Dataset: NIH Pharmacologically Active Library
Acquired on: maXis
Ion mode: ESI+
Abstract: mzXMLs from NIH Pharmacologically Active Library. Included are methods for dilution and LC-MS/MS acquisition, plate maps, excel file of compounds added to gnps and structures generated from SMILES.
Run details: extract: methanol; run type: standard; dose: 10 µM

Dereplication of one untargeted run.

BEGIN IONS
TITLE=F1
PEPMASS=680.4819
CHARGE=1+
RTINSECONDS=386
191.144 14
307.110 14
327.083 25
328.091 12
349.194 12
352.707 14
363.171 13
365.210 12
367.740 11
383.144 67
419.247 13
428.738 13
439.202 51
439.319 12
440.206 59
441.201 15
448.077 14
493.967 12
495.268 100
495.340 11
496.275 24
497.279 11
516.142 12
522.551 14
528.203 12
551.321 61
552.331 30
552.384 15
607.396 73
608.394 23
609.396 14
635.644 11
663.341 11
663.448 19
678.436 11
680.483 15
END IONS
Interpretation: Ion formula C42H67NO4P+; adduct and structure open. Another ion of the same compound would help confirm this.
Annotated peaks: 680.483 C42H67NO4P+ (precursor); 663.448 C42H64O4P+ (NH3 lost); 607.396 C38H56O4P+ (C4H11N lost); 551.321 C34H48O4P+; 495.268 C30H40O4P+; 439.202 C26H32O4P+; 383.144 C22H24O4P+; 191.144 C13H19O+

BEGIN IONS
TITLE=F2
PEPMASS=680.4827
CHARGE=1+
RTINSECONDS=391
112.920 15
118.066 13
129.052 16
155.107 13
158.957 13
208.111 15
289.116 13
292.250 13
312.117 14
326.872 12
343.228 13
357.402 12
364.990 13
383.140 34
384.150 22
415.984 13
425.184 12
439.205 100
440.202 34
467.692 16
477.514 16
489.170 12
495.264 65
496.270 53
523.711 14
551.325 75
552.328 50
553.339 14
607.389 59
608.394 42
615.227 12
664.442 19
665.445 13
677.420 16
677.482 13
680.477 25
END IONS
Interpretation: Ion formula C42H67NO4P+; adduct and structure open. Another ion of the same compound would help confirm this.
Annotated peaks: 680.477 C42H67NO4P+ (precursor); 664.442 C41H63NO4P+ (CH4 lost); 607.389 C38H56O4P+ (C4H11N lost); 553.339 C34H50O4P+; 552.328 C33H47NO4P+; 551.325 C34H48O4P+; 495.264 C30H40O4P+; 440.202 C25H31NO4P+; 439.205 C26H32O4P+; 425.184 C25H30O4P+; 383.140 C22H24O4P+

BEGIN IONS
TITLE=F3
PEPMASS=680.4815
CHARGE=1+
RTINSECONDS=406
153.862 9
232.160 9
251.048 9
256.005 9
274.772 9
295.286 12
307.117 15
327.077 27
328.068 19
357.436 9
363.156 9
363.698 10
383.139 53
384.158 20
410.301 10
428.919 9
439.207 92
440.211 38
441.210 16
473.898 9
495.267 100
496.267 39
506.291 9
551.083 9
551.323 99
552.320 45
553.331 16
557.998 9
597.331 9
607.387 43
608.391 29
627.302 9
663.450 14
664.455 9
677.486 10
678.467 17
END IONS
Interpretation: Ion formula C42H67NO4P+; adduct and structure open. Another ion of the same compound would help confirm this.
Annotated peaks: 663.450 C42H64O4P+ (NH3 lost); 608.391 C37H55NO4P+ (C5H12 lost); 607.387 C38H56O4P+ (C4H11N lost); 552.320 C33H47NO4P+; 551.323 C34H48O4P+; 495.267 C30H40O4P+; 439.207 C26H32O4P+; 383.139 C22H24O4P+

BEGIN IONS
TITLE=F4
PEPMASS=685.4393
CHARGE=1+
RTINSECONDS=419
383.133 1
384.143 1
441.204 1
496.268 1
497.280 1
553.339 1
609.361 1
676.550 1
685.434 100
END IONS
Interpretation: Ion formula C42H63NaO4P+; adduct and structure open. Another ion of the same compound would help confirm this.
Annotated peaks: 685.434 C42H63NaO4P+ (precursor); 383.133 C20H25NaO4P+

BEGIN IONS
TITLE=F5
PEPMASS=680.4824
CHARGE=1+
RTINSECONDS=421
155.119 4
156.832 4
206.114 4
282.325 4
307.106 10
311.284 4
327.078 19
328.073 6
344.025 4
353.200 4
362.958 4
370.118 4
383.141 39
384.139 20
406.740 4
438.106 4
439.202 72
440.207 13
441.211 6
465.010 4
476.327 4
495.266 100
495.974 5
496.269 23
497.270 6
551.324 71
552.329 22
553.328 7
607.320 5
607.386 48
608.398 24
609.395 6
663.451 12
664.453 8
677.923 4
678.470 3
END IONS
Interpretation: Ion formula C42H67NO4P+; adduct and structure open. Class: Organic phosphoric acids and derivatives.
Annotated peaks: 664.453 C41H63NO4P+ (CH4 lost); 663.451 C42H64O4P+ (NH3 lost); 607.386 C38H56O4P+ (C4H11N lost); 551.324 C34H48O4P+; 495.266 C30H40O4P+; 439.202 C26H32O4P+; 384.139 C21H23NO4P+; 383.141 C22H24O4P+; 307.106 C16H20O4P+

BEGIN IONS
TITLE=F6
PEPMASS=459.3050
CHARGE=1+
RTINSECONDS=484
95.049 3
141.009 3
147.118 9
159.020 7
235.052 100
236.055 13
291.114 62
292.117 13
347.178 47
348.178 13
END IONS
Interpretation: Likely formula C28H43O3P ([M+H]+, ion C28H44O3P+). Class: Benzene and substituted derivatives.
Ranked candidates for C28H43O3P [M+H]+: bis(2,4-ditert-butylphenyl) hydrogen phosphite, CC(C)(C)c1ccc(OP(O)Oc2ccc(C(C)(C)C)cc2C(C)(C)C)c(C(C)(C)C)c1, p=0.49; bis(3,5-ditert-butylphenyl) hydrogen phosphite, CC(C)(C)c1cc(OP(O)Oc2cc(C(C)(C)C)cc(C(C)(C)C)c2)cc(C(C)(C)C)c1, p=0.03; bis(3,4-ditert-butylphenyl) hydrogen phosphite, CC(C)(C)c1ccc(OP(O)Oc2ccc(C(C)(C)C)c(C(C)(C)C)c2)cc1C(C)(C)C, p=0.03; other, p=0.45
Annotated peaks: 347.178 C20H28O3P+; 291.114 C16H20O3P+; 159.020 C6H8O3P+; 147.118 C11H15+
